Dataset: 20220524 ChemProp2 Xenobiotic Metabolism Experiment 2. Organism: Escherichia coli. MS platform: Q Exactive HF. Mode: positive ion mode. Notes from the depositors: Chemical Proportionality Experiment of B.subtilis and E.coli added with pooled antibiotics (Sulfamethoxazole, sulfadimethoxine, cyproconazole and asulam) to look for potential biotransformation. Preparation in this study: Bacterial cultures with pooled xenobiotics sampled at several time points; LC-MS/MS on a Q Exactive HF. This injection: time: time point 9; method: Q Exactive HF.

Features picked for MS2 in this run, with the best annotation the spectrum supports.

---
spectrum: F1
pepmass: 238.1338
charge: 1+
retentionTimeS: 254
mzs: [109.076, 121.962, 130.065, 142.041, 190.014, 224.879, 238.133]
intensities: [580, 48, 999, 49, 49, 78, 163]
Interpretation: Likely formula C15H15N3 ([M+H]+, ion C15H16N3+). Estimated probability 0.92.
Peak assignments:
  109.076: C6H9N2+
  130.065: C9H8N+
  238.133: precursor
Chance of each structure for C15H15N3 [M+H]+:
  0.34 6-[2-(1H-indol-6-yl)ethyl]pyridin-2-amine, Nc1cccc(CCc2ccc3cc[nH]c3c2)n1
  0.66 other

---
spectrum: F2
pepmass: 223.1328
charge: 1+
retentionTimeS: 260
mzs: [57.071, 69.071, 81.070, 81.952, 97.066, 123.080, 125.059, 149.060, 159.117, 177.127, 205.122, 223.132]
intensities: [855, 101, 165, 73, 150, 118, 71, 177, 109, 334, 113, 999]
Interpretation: Likely formula C13H18O3 ([M+H]+, ion C13H19O3+). Estimated probability 0.91.
Peak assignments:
  57.071: C4H9+
  69.071: C5H9+
  81.070: C6H9+
  97.066: C6H9O+
  123.080: C8H11O+
  125.059: C7H9O2+ (loss of C6H10O)
  149.060: C9H9O2+ (loss of C4H10O)
  159.117: C12H15+ (loss of CH2O2 + H2O)
  177.127: C12H17O+ (loss of CH2O2)
  205.122: C13H17O2+ (loss of H2O)
  223.132: precursor

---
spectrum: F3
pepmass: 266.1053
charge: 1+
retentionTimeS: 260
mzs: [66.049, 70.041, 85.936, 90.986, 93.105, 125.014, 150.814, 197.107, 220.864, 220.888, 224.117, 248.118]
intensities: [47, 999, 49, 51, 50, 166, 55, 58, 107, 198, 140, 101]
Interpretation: Unassigned.

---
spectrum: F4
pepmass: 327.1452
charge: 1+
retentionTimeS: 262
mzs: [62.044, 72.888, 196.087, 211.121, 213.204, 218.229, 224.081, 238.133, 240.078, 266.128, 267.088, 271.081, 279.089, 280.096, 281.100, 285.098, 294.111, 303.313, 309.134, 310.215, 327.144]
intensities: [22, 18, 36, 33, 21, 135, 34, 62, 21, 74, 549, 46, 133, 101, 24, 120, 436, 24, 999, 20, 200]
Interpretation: Best ion formula, uncertain: C17H19N4O3+. Estimated probability 0.85.
Peak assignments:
  266.128: C16H16N3O+ (loss of CH3NO2)
  267.088: C14H11N4O2+ (loss of C3H8O)
  279.089: C15H11N4O2+ (loss of C2H8O)
  280.096: C15H12N4O2+•
  285.098: C14H13N4O3+ (loss of C3H6)
  294.111: C16H14N4O2+•
  309.134: C17H17N4O2+ (loss of H2O)
  327.144: precursor

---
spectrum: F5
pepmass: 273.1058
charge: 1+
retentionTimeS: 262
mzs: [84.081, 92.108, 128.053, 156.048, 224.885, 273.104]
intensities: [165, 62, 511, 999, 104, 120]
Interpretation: Composition C15H17N2OS+; not identified further. Estimated probability 0.97.
Peak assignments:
  84.081: C5H10N+
  128.053: C6H10NS+
  156.048: C7H10NOS+
  273.104: precursor

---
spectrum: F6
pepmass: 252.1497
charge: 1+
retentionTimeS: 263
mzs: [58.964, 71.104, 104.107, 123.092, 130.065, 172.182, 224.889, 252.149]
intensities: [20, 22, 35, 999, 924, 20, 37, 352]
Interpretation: Composition C16H18N3+; not identified further. Estimated probability 1.00.
Peak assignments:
  123.092: C7H11N2+
  130.065: C9H8N+
  252.149: precursor

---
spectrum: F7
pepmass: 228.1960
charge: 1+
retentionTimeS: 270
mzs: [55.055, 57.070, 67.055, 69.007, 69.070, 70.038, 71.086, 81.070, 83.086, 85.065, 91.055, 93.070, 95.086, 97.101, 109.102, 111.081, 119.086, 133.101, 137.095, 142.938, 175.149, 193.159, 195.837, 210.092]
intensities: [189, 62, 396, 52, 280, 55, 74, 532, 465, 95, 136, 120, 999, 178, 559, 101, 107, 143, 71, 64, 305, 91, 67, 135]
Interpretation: Composition C13H26NO2+; not identified further. Estimated probability 1.00.
Peak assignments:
  55.055: C4H7+
  57.070: C4H9+
  67.055: C5H7+
  69.070: C5H9+
  71.086: C5H11+
  81.070: C6H9+
  83.086: C6H11+
  85.065: C5H9O+
  91.055: C7H7+
  93.070: C7H9+
  95.086: C7H11+
  97.101: C7H13+
  109.102: C8H13+
  111.081: C7H11O+
  119.086: C9H11+
  133.101: C10H13+ (loss of C3H13NO2)
  175.149: C13H19+ (loss of 2 H2O + NH3)
  193.159: C13H21O+ (loss of H2O + NH3)

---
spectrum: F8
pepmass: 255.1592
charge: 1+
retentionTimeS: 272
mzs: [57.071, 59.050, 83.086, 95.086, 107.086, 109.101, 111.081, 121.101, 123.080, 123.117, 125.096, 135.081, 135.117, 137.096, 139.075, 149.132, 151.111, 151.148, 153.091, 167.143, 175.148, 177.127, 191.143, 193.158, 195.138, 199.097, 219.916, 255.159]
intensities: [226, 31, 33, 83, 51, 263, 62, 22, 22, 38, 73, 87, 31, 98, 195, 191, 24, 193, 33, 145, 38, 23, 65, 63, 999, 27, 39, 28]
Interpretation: Composition C14H23O4+; not identified further. Estimated probability 0.99.
Peak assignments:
  57.071: C4H9+
  95.086: C7H11+
  107.086: C8H11+
  109.101: C8H13+
  111.081: C7H11O+
  125.096: C8H13O+
  135.081: C9H11O+
  137.096: C9H13O+
  139.075: C8H11O2+
  149.132: C11H17+
  151.148: C11H19+
  167.143: C11H19O+ (loss of C3H4O3)
  191.143: C13H19O+ (loss of CH2O2 + H2O)
  193.158: C13H21O+ (loss of CH2O3)
  195.138: C12H19O2+ (loss of C2H4O2)
  255.159: precursor

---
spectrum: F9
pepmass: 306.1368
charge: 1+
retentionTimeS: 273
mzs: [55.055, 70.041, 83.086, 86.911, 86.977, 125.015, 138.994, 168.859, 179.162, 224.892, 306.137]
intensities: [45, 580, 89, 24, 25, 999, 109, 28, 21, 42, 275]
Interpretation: Likely formula C16H20ClN3O ([M+H]+, ion C16H21ClN3O+). Estimated probability 1.00.
Peak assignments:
  55.055: C4H7+
  83.086: C6H11+
  125.015: C7H6Cl+
  138.994: C7H4ClO+
  306.137: precursor
Chance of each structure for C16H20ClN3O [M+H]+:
  0.20 CC(C)(C1CC1)C(O)(Cn1cncn1)c1ccc(Cl)cc1
  0.80 other

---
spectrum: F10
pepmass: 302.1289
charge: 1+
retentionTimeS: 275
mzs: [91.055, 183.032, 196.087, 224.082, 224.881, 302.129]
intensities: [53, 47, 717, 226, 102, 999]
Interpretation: Composition C19H16N3O+; not identified further. Estimated probability 0.90.
Peak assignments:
  91.055: C7H7+
  196.087: C12H10N3+
  224.082: C13H10N3O+ (loss of C6H6)
  302.129: precursor

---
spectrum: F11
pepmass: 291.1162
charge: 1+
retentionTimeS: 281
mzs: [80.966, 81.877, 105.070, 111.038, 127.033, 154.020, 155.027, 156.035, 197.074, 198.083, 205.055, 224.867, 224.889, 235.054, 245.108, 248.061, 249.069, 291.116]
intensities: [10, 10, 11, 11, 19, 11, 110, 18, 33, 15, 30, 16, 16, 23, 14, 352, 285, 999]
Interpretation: Composition C15H19N2O2S+; not identified further. Estimated probability 0.98.
Peak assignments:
  127.033: C5H7N2S+
  155.027: C6H7N2OS+
  197.074: C9H13N2OS+ (loss of C6H6O)
  235.054: C11H11N2O2S+ (loss of C4H8)
  248.061: C12H12N2O2S+•
  249.069: C12H13N2O2S+ (loss of C3H6)
  291.116: precursor

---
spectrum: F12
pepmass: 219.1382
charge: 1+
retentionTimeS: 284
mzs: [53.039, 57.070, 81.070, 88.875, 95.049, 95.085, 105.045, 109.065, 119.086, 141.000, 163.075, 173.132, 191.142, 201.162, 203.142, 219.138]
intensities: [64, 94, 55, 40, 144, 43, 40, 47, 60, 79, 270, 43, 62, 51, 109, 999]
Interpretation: Composition C14H19O2+; not identified further. Estimated probability 0.99.
Peak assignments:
  53.039: C4H5+
  57.070: C4H9+
  81.070: C6H9+
  95.049: C6H7O+
  95.085: C7H11+
  109.065: C7H9O+
  119.086: C9H11+
  163.075: C10H11O2+ (loss of C4H8)
  173.132: C13H17+ (loss of CH2O2)
  219.138: precursor

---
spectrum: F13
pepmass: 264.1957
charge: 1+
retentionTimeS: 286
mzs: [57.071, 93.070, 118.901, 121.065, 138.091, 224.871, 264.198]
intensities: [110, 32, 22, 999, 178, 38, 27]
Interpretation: N-[2-(4-hydroxyphenyl)ethyl]octanamide, CCCCCCCC(=O)NCCc1ccc(O)cc1; C16H25NO2, [M+H]+. No standard was run. Estimated probability 0.92.
Peak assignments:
  57.071: C4H9+
  121.065: C8H9O+
  138.091: C8H12NO+
  264.198: precursor
Chance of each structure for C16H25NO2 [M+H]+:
  0.92 N-[2-(4-hydroxyphenyl)ethyl]octanamide, CCCCCCCC(=O)NCCc1ccc(O)cc1
  0.08 other

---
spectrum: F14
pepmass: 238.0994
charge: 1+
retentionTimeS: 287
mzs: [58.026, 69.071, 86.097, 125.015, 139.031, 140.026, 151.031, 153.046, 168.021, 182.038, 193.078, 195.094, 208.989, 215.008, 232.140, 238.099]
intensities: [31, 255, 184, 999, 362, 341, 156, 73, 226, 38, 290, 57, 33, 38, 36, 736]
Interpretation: Composition C13H17ClNO+; not identified further. Estimated probability 0.96.
Peak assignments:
  69.071: C5H9+
  86.097: C5H12N+
  125.015: C7H6Cl+
  139.031: C8H8Cl+ (loss of C5H9NO)
  140.026: C7H7ClN+ (loss of C6H10O)
  151.031: C9H8Cl+ (loss of C4H9NO)
  153.046: C9H10Cl+ (loss of C4H7NO)
  168.021: C8H7ClNO+ (loss of C5H10)
  193.078: C12H14Cl+ (loss of CH3NO)
  195.094: C12H16Cl+ (loss of HNCO)
  238.099: precursor

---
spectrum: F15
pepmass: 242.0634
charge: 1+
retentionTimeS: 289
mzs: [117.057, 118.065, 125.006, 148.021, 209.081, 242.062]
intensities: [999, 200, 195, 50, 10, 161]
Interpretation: Likely formula C14H11NOS ([M+H]+, ion C14H12NOS+). Estimated probability 0.99.
Peak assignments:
  117.057: C8H7N+•
  118.065: C8H8N+
  125.006: C6H5OS+
  148.021: C8H6NS+ (loss of C6H6O)
  242.062: precursor
Chance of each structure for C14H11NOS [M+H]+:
  0.21 4-(1H-indol-3-yl-sulfanyl)phenol, Oc1ccc(Sc2c[nH]c3ccccc23)cc1
  0.15 Oc1ccccc1Sc1c[nH]c2ccccc12 (in silico)
  0.64 other

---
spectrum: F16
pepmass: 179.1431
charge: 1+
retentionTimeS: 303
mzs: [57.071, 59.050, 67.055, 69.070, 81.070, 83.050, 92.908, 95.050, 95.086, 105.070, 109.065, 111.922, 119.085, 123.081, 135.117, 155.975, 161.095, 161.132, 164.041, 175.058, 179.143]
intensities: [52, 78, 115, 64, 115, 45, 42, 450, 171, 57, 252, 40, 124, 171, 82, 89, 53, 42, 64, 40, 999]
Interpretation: Composition C12H19O+; not identified further. Estimated probability 1.00.
Peak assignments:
  57.071: C4H9+
  59.050: C3H7O+
  67.055: C5H7+
  69.070: C5H9+
  81.070: C6H9+ (loss of C6H10O)
  83.050: C5H7O+ (loss of C7H12)
  95.050: C6H7O+ (loss of C6H12)
  95.086: C7H11+ (loss of C5H8O)
  105.070: C8H9+ (loss of C4H10O)
  109.065: C7H9O+ (loss of C5H10)
  119.085: C9H11+ (loss of C3H8O)
  123.081: C8H11O+ (loss of C4H8)
  135.117: C10H15+ (loss of C2H4O)
  179.143: precursor

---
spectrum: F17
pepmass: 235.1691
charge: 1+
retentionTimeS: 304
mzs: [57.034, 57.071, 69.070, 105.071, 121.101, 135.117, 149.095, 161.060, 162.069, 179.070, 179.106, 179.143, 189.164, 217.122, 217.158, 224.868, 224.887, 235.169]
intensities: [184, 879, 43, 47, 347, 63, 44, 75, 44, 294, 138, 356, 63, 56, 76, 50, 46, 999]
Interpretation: Likely formula C15H22O2 ([M+H]+, ion C15H23O2+). Estimated probability 0.96.
Peak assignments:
  57.034: C3H5O+
  57.071: C4H9+
  69.070: C5H9+
  105.071: C8H9+
  121.101: C9H13+
  135.117: C10H15+
  149.095: C10H13O+ (loss of C5H10O)
  179.106: C11H15O2+ (loss of C4H8)
  179.143: C12H19O+ (loss of C3H4O)
  189.164: C14H21+ (loss of CH2O2)
  217.158: C15H21O+ (loss of H2O)
  235.169: precursor

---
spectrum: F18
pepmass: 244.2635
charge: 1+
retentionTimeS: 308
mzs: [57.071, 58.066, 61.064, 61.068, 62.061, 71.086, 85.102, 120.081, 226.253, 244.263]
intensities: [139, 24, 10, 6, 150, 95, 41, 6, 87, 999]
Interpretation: Likely formula C15H33NO ([M+H]+, ion C15H34NO+). Estimated probability 0.97.
Peak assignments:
  57.071: C4H9+
  58.066: C3H8N+
  61.064: C3H9O+
  62.061: C2H8NO+
  71.086: C5H11+
  85.102: C6H13+
  226.253: C15H32N+ (loss of H2O)
  244.263: precursor
Chance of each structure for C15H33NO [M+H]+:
  0.15 2-(tridecan-2-ylamino)ethanol, CCCCCCCCCCCC(C)NCCO
  0.85 other

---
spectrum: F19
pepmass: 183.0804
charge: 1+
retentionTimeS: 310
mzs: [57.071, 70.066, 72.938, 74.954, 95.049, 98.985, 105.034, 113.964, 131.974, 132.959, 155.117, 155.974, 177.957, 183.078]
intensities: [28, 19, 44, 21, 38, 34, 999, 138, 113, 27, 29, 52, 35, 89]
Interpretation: Benzophenone, O=C(c1ccccc1)c1ccccc1; C13H10O, [M+H]+. No standard was run. Estimated probability 0.93.
Peak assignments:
  105.034: C7H5O+ benzoyl
Chance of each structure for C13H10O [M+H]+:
  0.93 Benzophenone, O=C(c1ccccc1)c1ccccc1
  0.07 other

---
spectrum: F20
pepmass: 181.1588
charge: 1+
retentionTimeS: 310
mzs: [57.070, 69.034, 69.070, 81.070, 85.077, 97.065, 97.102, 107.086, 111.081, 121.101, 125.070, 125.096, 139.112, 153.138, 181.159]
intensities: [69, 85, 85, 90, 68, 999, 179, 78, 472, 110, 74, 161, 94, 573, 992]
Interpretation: Composition C12H21O+; not identified further. Estimated probability 1.00.
Peak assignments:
  57.070: C4H9+
  69.034: C4H5O+
  69.070: C5H9+
  81.070: C6H9+
  97.065: C6H9O+ (loss of C6H12)
  97.102: C7H13+ (loss of C5H8O)
  107.086: C8H11+ (loss of C4H10O)
  111.081: C7H11O+ (loss of C5H10)
  121.101: C9H13+ (loss of C3H8O)
  125.096: C8H13O+ (loss of C4H8)
  139.112: C9H15O+ (loss of C3H6)
  181.159: precursor
